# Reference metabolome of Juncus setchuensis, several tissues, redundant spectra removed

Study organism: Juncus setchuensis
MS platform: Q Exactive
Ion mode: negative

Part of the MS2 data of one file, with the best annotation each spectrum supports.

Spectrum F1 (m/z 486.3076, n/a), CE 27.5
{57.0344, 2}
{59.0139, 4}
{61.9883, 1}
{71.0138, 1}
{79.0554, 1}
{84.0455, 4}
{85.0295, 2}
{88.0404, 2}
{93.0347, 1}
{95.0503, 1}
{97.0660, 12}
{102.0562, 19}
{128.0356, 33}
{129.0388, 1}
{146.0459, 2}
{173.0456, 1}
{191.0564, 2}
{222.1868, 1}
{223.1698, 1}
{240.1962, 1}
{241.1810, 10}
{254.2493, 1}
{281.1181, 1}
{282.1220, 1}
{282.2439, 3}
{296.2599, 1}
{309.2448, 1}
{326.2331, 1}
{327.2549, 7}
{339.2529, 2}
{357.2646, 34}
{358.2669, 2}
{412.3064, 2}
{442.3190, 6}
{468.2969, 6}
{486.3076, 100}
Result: Composition C25H44NO8-; not identified further. Likely class: Carboxylic acids and derivatives.
Annotated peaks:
- 57.0344 C3H5O-
- 59.0139 C2H3O2-
- 71.0138 C3H3O2-
- 84.0455 C4H6NO-
- 85.0295 C4H5O2-
- 88.0404 C3H6NO2-
- 97.0660 C6H9O-
- 102.0562 C4H8NO2-
- 128.0356 C5H6NO3-
- 146.0459 C5H8NO4-
- 191.0564 C7H11O6-
- 241.1810 C14H25O3-
- 282.2439 C17H32NO2-
- 327.2549 C19H35O4- loss of C6H9NO4
- 357.2646 C20H37O5- loss of C5H7NO3
- 442.3190 C24H44NO6- loss of CO2
- 468.2969 C25H42NO7- loss of H2O
- 486.3076 C25H44NO8- precursor

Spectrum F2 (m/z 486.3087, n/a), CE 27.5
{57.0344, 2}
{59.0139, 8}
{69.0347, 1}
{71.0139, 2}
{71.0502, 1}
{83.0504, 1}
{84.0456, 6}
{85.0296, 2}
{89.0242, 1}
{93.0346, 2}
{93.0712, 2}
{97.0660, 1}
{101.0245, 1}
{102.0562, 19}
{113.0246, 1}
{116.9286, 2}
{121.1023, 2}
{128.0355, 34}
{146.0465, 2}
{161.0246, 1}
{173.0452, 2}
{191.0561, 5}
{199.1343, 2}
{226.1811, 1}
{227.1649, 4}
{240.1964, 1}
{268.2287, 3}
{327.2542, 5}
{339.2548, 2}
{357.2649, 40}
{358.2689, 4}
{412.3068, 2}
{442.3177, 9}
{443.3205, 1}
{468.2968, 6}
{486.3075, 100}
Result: Composition C25H44NO8-; not identified further. Likely class: Carboxylic acids and derivatives.
Annotated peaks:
- 57.0344 C3H5O-
- 59.0139 C2H3O2-
- 71.0139 C3H3O2-
- 84.0456 C4H6NO-
- 85.0296 C4H5O2-
- 93.0346 C6H5O-
- 93.0712 C7H9-
- 102.0562 C4H8NO2-
- 121.1023 C9H13-
- 128.0355 C5H6NO3-
- 146.0465 C5H8NO4-
- 173.0452 C7H9O5-
- 191.0561 C7H11O6-
- 199.1343 C11H19O3-
- 227.1649 C13H23O3-
- 268.2287 C16H30NO2-
- 327.2542 C19H35O4- loss of C6H9NO4
- 339.2548 C20H35O4- loss of C5H9NO4
- 357.2649 C20H37O5- loss of C5H7NO3
- 412.3068 C23H42NO5- loss of C2H2O3
- 442.3177 C24H44NO6- loss of CO2
- 468.2968 C25H42NO7- loss of H2O
- 486.3075 C25H44NO8- precursor

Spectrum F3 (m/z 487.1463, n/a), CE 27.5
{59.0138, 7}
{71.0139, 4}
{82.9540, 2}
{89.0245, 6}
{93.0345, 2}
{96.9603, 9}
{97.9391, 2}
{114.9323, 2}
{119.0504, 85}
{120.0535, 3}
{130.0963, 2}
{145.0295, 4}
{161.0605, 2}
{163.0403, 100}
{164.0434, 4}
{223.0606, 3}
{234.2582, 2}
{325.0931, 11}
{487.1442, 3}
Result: Likely formula C21H28O13 ([M-H]-, ion C21H27O13-). Likely class: Organooxygen compounds.
Annotated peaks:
- 59.0138 C2H3O2-
- 71.0139 C3H3O2-
- 89.0245 C3H5O3-
- 119.0504 C8H7O-
- 163.0403 C9H7O3-
- 325.0931 C15H17O8- loss of C6H10O5
- 487.1442 C21H27O13- precursor

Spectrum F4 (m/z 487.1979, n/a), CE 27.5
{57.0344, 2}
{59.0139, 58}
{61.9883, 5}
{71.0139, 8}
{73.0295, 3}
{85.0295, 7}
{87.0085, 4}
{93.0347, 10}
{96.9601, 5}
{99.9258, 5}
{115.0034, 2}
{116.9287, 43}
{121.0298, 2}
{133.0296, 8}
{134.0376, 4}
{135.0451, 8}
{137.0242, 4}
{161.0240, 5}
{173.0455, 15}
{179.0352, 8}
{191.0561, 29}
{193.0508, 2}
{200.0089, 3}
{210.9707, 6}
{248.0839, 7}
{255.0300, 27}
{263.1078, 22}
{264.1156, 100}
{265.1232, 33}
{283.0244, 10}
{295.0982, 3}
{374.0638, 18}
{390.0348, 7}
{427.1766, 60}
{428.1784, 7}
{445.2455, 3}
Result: Tentative composition C26H31O9-.
Annotated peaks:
- 59.0139 C2H3O2-
- 71.0139 C3H3O2-
- 85.0295 C4H5O2-
- 93.0347 C6H5O-
- 133.0296 C8H5O2-
- 135.0451 C8H7O2-
- 137.0242 C7H5O3-
- 161.0240 C9H5O3-
- 173.0455 C7H9O5-
- 179.0352 C9H7O4-
- 191.0561 C7H11O6-
- 263.1078 C18H15O2-
- 264.1156 C18H16O2-•
- 265.1232 C18H17O2-
- 427.1766 C24H27O7- loss of C2H4O2

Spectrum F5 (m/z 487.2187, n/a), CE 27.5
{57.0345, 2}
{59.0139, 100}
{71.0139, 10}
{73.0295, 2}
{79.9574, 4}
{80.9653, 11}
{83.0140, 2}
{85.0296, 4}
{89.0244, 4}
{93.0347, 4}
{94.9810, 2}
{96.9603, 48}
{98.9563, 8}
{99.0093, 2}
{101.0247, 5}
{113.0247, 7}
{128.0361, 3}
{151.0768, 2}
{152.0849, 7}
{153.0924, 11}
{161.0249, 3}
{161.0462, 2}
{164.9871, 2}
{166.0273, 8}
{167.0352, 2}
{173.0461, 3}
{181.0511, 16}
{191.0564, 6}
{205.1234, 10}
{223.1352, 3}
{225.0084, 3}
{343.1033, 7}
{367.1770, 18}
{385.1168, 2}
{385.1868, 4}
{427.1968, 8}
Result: Composition C23H35O11-; not identified further.
Annotated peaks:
- 59.0139 C2H3O2-
- 71.0139 C3H3O2-
- 93.0347 C6H5O-
- 101.0247 C4H5O3-
- 113.0247 C5H5O3-
- 153.0924 C9H13O2-
- 181.0511 C9H9O4-
- 191.0564 C7H11O6-
- 205.1234 C13H17O2-
- 343.1033 C15H19O9- loss of C8H16O2
- 367.1770 C19H27O7- loss of C4H8O4

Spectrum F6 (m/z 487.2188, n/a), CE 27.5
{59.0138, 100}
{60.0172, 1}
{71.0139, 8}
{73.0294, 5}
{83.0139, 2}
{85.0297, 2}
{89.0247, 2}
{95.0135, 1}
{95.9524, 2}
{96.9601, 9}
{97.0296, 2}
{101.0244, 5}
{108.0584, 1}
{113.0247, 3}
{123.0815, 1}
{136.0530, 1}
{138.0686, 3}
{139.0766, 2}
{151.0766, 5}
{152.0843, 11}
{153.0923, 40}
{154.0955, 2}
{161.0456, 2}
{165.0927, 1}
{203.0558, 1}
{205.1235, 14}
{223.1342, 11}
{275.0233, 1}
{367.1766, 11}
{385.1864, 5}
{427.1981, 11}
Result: Composition C23H35O11-; not identified further.
Annotated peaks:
- 59.0138 C2H3O2-
- 71.0139 C3H3O2-
- 73.0294 C3H5O2-
- 101.0244 C4H5O3-
- 151.0766 C9H11O2-
- 152.0843 C9H12O2-•
- 153.0923 C9H13O2-
- 205.1235 C13H17O2-
- 223.1342 C13H19O3-
- 367.1766 C19H27O7- loss of C4H8O4
- 427.1981 C21H31O9- loss of C2H4O2

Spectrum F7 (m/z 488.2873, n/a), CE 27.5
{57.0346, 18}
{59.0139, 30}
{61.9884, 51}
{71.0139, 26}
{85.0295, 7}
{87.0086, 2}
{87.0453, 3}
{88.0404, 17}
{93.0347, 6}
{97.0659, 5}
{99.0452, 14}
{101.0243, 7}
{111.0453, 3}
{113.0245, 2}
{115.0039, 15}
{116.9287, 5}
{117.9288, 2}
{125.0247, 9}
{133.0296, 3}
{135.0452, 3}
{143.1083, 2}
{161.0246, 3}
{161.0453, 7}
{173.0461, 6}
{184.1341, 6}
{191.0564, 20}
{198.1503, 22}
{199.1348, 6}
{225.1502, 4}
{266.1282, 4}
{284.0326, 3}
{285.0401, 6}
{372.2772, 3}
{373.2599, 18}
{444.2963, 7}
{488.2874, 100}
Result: Tentative composition C24H42NO9-.
Annotated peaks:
- 57.0346 C3H5O-
- 59.0139 C2H3O2-
- 71.0139 C3H3O2-
- 85.0295 C4H5O2-
- 87.0086 C3H3O3-
- 87.0453 C4H7O2-
- 88.0404 C3H6NO2-
- 93.0347 C6H5O-
- 97.0659 C6H9O-
- 99.0452 C5H7O2-
- 101.0243 C4H5O3-
- 111.0453 C6H7O2-
- 113.0245 C5H5O3-
- 115.0039 C4H3O4-
- 125.0247 C6H5O3-
- 133.0296 C8H5O2-
- 135.0452 C8H7O2-
- 143.1083 C8H15O2-
- 161.0246 C9H5O3-
- 161.0453 C6H9O5-
- 173.0461 C7H9O5-
- 184.1341 C10H18NO2-
- 191.0564 C7H11O6-
- 198.1503 C11H20NO2-
- 199.1348 C11H19O3-
- 225.1502 C13H21O3-
- 372.2772 C20H38NO5- loss of C4H4O4
- 373.2599 C20H37O6- loss of C4H5NO3
- 488.2874 C24H42NO9- precursor

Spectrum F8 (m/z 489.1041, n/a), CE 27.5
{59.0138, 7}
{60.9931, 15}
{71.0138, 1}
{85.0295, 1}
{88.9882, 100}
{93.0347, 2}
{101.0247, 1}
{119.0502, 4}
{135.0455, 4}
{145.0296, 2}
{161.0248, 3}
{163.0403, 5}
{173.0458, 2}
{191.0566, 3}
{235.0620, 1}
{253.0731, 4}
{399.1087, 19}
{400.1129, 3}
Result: Tentative composition C23H21O12-.
Annotated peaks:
- 59.0138 C2H3O2-
- 60.9931 CHO3-
- 88.9882 C2HO4-
- 119.0502 C8H7O-
- 163.0403 C9H7O3-
- 253.0731 C12H13O6-
- 399.1087 C21H19O8- loss of C2H2O4

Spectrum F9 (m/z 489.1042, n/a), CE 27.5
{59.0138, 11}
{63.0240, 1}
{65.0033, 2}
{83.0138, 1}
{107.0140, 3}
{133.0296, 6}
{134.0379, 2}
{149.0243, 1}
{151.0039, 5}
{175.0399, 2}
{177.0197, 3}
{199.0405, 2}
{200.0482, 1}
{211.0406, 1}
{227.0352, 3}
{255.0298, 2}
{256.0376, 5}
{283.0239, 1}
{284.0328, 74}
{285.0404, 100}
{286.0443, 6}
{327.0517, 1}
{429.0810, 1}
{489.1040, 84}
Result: Likely formula C23H22O12 ([M-H]-, ion C23H21O12-). Likely class: Flavonoids.
Annotated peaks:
- 59.0138 C2H3O2-
- 133.0296 C8H5O2-
- 284.0328 C15H8O6-•
- 285.0404 C15H9O6-
- 489.1040 C23H21O12- precursor

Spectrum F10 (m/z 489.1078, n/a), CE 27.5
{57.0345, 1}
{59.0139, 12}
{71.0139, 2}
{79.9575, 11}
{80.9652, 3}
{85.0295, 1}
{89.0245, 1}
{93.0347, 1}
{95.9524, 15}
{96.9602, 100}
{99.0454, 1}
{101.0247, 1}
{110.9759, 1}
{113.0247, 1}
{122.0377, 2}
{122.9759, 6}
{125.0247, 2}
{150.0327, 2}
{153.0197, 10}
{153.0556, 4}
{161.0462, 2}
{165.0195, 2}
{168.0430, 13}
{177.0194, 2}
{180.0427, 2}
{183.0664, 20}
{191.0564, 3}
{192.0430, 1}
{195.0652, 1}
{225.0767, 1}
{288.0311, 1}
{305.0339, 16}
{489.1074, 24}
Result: Likely formula C20H26O12S ([M-H]-, ion C20H25O12S-).
Annotated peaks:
- 59.0139 C2H3O2-
- 96.9602 HO4S-
- 122.9759 C2H3O4S-
- 153.0197 C7H5O4-
- 168.0430 C8H8O4-•
- 183.0664 C9H11O4-
- 305.0339 C11H13O8S- loss of C9H12O4
- 489.1074 C20H25O12S- precursor

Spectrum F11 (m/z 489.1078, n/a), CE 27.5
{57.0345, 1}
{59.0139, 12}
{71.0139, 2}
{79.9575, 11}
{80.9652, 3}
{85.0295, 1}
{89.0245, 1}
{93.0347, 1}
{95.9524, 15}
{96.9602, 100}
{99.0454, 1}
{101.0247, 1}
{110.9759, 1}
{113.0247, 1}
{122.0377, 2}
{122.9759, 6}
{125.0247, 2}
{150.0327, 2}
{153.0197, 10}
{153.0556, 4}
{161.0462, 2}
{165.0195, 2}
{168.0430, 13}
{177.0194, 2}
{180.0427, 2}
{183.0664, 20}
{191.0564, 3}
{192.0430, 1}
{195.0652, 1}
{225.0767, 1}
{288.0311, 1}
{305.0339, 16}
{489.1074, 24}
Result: Likely formula C20H26O12S ([M-H]-, ion C20H25O12S-).
Annotated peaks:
- 59.0139 C2H3O2-
- 96.9602 HO4S-
- 122.9759 C2H3O4S-
- 153.0197 C7H5O4-
- 168.0430 C8H8O4-•
- 183.0664 C9H11O4-
- 305.0339 C11H13O8S- loss of C9H12O4
- 489.1074 C20H25O12S- precursor

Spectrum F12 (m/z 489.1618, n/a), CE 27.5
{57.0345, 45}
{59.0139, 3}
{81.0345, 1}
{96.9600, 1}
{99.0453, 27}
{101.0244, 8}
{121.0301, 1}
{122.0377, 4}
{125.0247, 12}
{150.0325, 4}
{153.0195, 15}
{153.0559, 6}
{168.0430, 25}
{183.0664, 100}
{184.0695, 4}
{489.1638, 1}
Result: Likely formula C21H30O13 ([M-H]-, ion C21H29O13-). Likely class: Saccharolipids.
Ranked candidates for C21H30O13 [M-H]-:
- COc1cc(CO)cc(OC)c1OC1OC(COC(=O)CC(C)(O)CC(=O)O)C(O)C(O)C1O (in silico), p=0.13
- none of these, p=0.87
Annotated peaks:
- 57.0345 C3H5O-
- 99.0453 C5H7O2-
- 101.0244 C4H5O3-
- 125.0247 C6H5O3-
- 153.0195 C7H5O4-
- 153.0559 C8H9O3-
- 168.0430 C8H8O4-•
- 183.0664 C9H11O4-
- 489.1638 C21H29O13- precursor

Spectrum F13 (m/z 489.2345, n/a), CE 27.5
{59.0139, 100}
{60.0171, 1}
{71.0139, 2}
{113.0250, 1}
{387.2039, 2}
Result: Composition C23H37O11-; not identified further.
Annotated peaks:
- 59.0139 C2H3O2-

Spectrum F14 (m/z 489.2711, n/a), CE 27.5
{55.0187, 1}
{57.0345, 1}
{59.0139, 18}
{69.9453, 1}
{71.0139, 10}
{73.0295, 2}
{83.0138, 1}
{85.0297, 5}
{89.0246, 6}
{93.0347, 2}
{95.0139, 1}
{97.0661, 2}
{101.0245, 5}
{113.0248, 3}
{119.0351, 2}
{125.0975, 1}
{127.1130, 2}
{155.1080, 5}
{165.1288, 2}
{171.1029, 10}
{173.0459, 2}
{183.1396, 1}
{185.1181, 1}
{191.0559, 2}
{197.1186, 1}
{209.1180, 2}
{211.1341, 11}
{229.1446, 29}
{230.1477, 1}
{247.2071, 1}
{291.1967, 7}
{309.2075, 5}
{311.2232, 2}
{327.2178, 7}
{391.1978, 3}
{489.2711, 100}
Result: Likely formula C24H42O10 ([M-H]-, ion C24H41O10-).
Ranked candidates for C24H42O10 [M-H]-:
- CCC=CCC(O)C(C=CC(O)CCCCCCCC(=O)O)OC1OC(CO)C(O)C(O)C1O (in silico), p=0.13
- none of these, p=0.87
Annotated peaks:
- 57.0345 C3H5O-
- 59.0139 C2H3O2-
- 71.0139 C3H3O2-
- 73.0295 C3H5O2-
- 83.0138 C4H3O2-
- 85.0297 C4H5O2-
- 89.0246 C3H5O3-
- 93.0347 C6H5O-
- 97.0661 C6H9O-
- 101.0245 C4H5O3-
- 113.0248 C5H5O3-
- 119.0351 C4H7O4-
- 125.0975 C8H13O-
- 127.1130 C8H15O-
- 155.1080 C9H15O2-
- 165.1288 C11H17O-
- 171.1029 C9H15O3-
- 173.0459 C7H9O5-
- 183.1396 C11H19O2-
- 191.0559 C7H11O6-
- 209.1180 C12H17O3-
- 211.1341 C12H19O3-
- 229.1446 C12H21O4-
- 291.1967 C18H27O3- loss of C6H14O7
- 309.2075 C18H29O4- loss of C6H12O6
- 311.2232 C18H31O4- loss of C6H10O6
- 327.2178 C18H31O5- loss of C6H10O5
- 391.1978 C18H31O9- loss of C6H10O
- 489.2711 C24H41O10- precursor

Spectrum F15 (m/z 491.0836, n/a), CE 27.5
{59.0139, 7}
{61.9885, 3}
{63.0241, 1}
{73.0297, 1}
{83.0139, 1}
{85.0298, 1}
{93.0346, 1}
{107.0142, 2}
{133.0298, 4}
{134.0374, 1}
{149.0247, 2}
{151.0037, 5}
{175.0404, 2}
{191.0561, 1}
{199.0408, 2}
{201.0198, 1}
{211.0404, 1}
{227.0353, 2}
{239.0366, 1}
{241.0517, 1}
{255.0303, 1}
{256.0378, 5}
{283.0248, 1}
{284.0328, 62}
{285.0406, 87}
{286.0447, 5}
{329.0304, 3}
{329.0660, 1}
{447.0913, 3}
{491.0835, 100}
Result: Likely formula C22H20O13 ([M-H]-, ion C22H19O13-). Likely class: Flavonoids.
Annotated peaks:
- 59.0139 C2H3O2-
- 133.0298 C8H5O2-
- 284.0328 C15H8O6-•
- 285.0406 C15H9O6-
- 491.0835 C22H19O13- precursor

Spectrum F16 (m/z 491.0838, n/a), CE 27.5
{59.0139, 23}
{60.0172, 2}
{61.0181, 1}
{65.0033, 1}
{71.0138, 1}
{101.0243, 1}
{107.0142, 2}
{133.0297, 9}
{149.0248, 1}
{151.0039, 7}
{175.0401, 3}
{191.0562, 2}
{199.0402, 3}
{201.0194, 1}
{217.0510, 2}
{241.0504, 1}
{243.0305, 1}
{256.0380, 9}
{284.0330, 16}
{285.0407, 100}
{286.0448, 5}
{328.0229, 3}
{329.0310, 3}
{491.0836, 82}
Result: Likely formula C22H20O13 ([M-H]-, ion C22H19O13-). Likely class: Flavonoids.
Annotated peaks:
- 59.0139 C2H3O2-
- 133.0297 C8H5O2-
- 284.0330 C15H8O6-•
- 285.0407 C15H9O6-
- 491.0836 C22H19O13- precursor

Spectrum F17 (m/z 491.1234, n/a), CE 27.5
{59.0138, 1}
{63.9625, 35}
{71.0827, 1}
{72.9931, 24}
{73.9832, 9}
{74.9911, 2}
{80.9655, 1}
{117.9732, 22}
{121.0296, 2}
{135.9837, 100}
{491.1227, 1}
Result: Formula only (level 4): C20H28O12S, [M-H]-.
Annotated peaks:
- 72.9931 C2HO3-
- 491.1227 C20H27O12S- precursor

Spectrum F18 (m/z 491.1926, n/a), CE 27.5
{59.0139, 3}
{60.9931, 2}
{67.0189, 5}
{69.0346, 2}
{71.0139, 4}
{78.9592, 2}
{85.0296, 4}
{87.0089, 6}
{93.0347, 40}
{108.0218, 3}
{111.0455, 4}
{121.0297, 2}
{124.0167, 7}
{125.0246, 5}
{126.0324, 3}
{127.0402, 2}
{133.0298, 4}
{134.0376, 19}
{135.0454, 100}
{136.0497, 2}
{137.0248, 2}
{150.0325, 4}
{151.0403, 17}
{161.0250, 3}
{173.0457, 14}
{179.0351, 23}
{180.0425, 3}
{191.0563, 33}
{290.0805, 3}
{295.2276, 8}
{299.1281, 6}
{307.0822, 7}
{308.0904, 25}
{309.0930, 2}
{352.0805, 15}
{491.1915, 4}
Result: Likely formula C25H32O10 ([M-H]-, ion C25H31O10-).
Annotated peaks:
- 67.0189 C4H3O-
- 71.0139 C3H3O2-
- 87.0089 C3H3O3-
- 93.0347 C6H5O-
- 111.0455 C6H7O2-
- 125.0246 C6H5O3-
- 134.0376 C8H6O2-•
- 135.0454 C8H7O2-
- 151.0403 C8H7O3-
- 173.0457 C7H9O5-
- 179.0351 C9H7O4-
- 191.0563 C7H11O6-
- 307.0822 C15H15O7- loss of C10H16O3
- 308.0904 C15H16O7-•
- 352.0805 C16H16O9-•
- 491.1915 C25H31O10- precursor
